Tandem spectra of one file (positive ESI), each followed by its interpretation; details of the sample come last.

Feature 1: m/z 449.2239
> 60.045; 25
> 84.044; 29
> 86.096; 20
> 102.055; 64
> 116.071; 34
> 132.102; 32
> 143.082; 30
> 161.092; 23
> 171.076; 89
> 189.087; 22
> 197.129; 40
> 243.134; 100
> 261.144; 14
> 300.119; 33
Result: C18H33N4O9+; most likely C18H32N4O9 as [M+H]+. No structure assigned. Estimated probability 0.95. Eluted at 85 s.
Chance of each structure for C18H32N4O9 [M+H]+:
  CC(C)CC(NC(=O)C(CCC(=O)O)NC(=O)C(NC(=O)C(N)CO)C(C)O)C(=O)O (in silico) (12%)
  CCC(C)C(NC(=O)C(CCC(=O)O)NC(=O)C(NC(=O)C(N)CO)C(C)O)C(=O)O (in silico) (3%)
  something else (85%)
Assigned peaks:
  m/z 60.045 C2H6NO+
  m/z 84.044 C4H6NO+
  m/z 86.096 C5H12N+
  m/z 102.055 C4H8NO2+
  m/z 116.071 C5H10NO2+
  m/z 132.102 C6H14NO2+
  m/z 143.082 C6H11N2O2+
  m/z 161.092 C6H13N2O3+
  m/z 171.076 C7H11N2O3+
  m/z 189.087 C7H13N2O4+
  m/z 197.129 C10H17N2O2+
  m/z 243.134 C11H19N2O4+
  m/z 261.144 C11H21N2O5+ (C7H12N2O4 lost)
  m/z 300.119 C12H18N3O6+ (C6H15NO3 lost)

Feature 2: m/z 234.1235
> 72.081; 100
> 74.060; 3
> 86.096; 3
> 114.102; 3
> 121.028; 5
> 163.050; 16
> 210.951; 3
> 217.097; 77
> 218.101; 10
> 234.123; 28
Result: Ion formula C12H16N3O2+; adduct and structure open. Estimated probability 0.97. Eluted at 81 s.
Assigned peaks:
  m/z 72.081 C4H10N+ (C8H6N2O2 lost)
  m/z 121.028 C7H5O2+ (C5H11N3 lost)
  m/z 163.050 C8H7N2O2+ (C4H9N lost)
  m/z 217.097 C12H13N2O2+ (NH3 lost)
  m/z 234.123 precursor

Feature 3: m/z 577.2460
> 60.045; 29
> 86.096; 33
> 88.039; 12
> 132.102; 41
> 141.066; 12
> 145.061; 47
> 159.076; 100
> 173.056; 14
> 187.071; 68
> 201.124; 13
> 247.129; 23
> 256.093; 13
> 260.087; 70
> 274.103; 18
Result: C22H37N6O12+; most likely C22H36N6O12 as [M+H]+. No structure assigned. Estimated probability 0.99. Eluted at 82 s.
Assigned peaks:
  m/z 60.045 C2H6NO+
  m/z 86.096 C5H12N+
  m/z 88.039 C3H6NO2+
  m/z 132.102 C6H14NO2+
  m/z 141.066 C6H9N2O2+
  m/z 145.061 C5H9N2O3+
  m/z 159.076 C6H11N2O3+
  m/z 173.056 C6H9N2O4+
  m/z 187.071 C7H11N2O4+
  m/z 201.124 C9H17N2O3+
  m/z 247.129 C10H19N2O5+
  m/z 256.093 C10H14N3O5+
  m/z 260.087 C9H14N3O6+
  m/z 274.103 C10H16N3O6+

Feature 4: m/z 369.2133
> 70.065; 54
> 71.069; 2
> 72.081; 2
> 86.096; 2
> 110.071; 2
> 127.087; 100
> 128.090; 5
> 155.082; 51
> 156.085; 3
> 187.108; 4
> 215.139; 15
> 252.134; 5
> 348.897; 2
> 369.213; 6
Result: C17H29N4O5+; most likely C17H28N4O5 as [M+H]+. No structure assigned. Estimated probability 0.99. Eluted at 66 s.
Chance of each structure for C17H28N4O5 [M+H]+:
  CC(C)C(NC(=O)C1CCCN1C(=O)C1CCCN1C(=O)CN)C(=O)O (in silico) (22%)
  something else (78%)
Assigned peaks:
  m/z 70.065 C4H8N+
  m/z 127.087 C6H11N2O+
  m/z 155.082 C7H11N2O2+
  m/z 215.139 C10H19N2O3+ (C7H10N2O2 lost)
  m/z 252.134 C12H18N3O3+ (C5H11NO2 lost)
  m/z 369.213 precursor

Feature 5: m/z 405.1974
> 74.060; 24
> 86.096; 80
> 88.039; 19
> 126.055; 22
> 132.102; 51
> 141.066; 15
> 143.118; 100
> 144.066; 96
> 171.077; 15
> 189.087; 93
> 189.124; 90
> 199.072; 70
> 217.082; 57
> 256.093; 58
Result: C16H29N4O8+; most likely C16H28N4O8 as [M+H]+. No structure assigned. Class: Polypeptides. Estimated probability 0.99. Eluted at 67 s.
Assigned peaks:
  m/z 74.060 C3H8NO+
  m/z 86.096 C5H12N+
  m/z 88.039 C3H6NO2+
  m/z 126.055 C6H8NO2+
  m/z 132.102 C6H14NO2+
  m/z 141.066 C6H9N2O2+
  m/z 143.118 C7H15N2O+
  m/z 144.066 C6H10NO3+
  m/z 171.077 C7H11N2O3+
  m/z 189.087 C7H13N2O4+
  m/z 189.124 C8H17N2O3+
  m/z 199.072 C8H11N2O4+
  m/z 217.082 C8H13N2O5+ (C8H16N2O3 lost)
  m/z 256.093 C10H14N3O5+ (C6H15NO3 lost)

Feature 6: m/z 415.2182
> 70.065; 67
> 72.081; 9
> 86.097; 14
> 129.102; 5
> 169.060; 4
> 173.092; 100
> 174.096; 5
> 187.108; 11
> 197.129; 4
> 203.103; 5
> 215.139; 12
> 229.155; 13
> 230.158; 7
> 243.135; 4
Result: C18H31N4O7+; most likely C18H30N4O7 as [M+H]+. No structure assigned. Estimated probability 0.98. Eluted at 81 s.
Assigned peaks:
  m/z 70.065 C4H8N+
  m/z 72.081 C4H10N+
  m/z 86.097 C5H12N+
  m/z 129.102 C6H13N2O+
  m/z 169.060 C7H9N2O3+
  m/z 173.092 C7H13N2O3+
  m/z 187.108 C8H15N2O3+
  m/z 197.129 C10H17N2O2+
  m/z 203.103 C8H15N2O4+
  m/z 215.139 C10H19N2O3+
  m/z 229.155 C11H21N2O3+ (C7H10N2O4 lost)
  m/z 243.135 C11H19N2O4+ (C7H12N2O3 lost)

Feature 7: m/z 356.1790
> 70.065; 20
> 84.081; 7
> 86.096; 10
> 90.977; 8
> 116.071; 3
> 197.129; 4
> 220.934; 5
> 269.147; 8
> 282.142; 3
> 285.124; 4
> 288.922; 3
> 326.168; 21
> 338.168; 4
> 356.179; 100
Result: C14H27N3NaO6+; most likely C14H27N3O6 as [M+Na]+. No structure assigned. Estimated probability 0.94. Eluted at 96 s.
Assigned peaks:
  m/z 70.065 C4H8N+
  m/z 84.081 C5H10N+
  m/z 86.096 C5H12N+
  m/z 116.071 C5H10NO2+
  m/z 269.147 C11H22N2NaO4+ (C3H5NO2 lost)
  m/z 282.142 C11H21N3NaO4+ (C3H6O2 lost)
  m/z 326.168 C13H25N3NaO5+ (CH2O lost)
  m/z 338.168 C14H25N3NaO5+ (H2O lost)
  m/z 356.179 precursor

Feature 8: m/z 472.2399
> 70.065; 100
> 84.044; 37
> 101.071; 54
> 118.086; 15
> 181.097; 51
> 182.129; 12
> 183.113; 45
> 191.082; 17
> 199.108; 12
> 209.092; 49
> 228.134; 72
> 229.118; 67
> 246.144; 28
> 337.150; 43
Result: C20H34N5O8+; most likely C20H33N5O8 as [M+H]+. No structure assigned. Estimated probability 0.99. Eluted at 76 s.
Chance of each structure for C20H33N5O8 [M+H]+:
  CC(C)C(NC(=O)C(CCC(N)=O)NC(=O)C1CCCN1C(=O)C(N)CCC(=O)O)C(=O)O (in silico) (17%)
  something else (83%)
Assigned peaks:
  m/z 70.065 C4H8N+
  m/z 84.044 C4H6NO+
  m/z 101.071 C4H9N2O+
  m/z 118.086 C5H12NO2+
  m/z 181.097 C9H13N2O2+
  m/z 182.129 C9H16N3O+
  m/z 183.113 C9H15N2O2+
  m/z 191.082 C10H11N2O2+
  m/z 199.108 C9H15N2O3+
  m/z 209.092 C10H13N2O3+
  m/z 228.134 C10H18N3O3+
  m/z 229.118 C10H17N2O4+
  m/z 246.144 C10H20N3O4+
  m/z 337.150 C15H21N4O5+ (C5H13NO3 lost)

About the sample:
Organism or sample type: Homo sapiens
MS platform: Q Exactive
Study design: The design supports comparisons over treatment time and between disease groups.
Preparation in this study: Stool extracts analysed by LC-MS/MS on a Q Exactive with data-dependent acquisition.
Clinical group: Crohn's disease
Material: feces
Time: week 0
Title: Untargeted Metabolomics Samples UCSD
Repository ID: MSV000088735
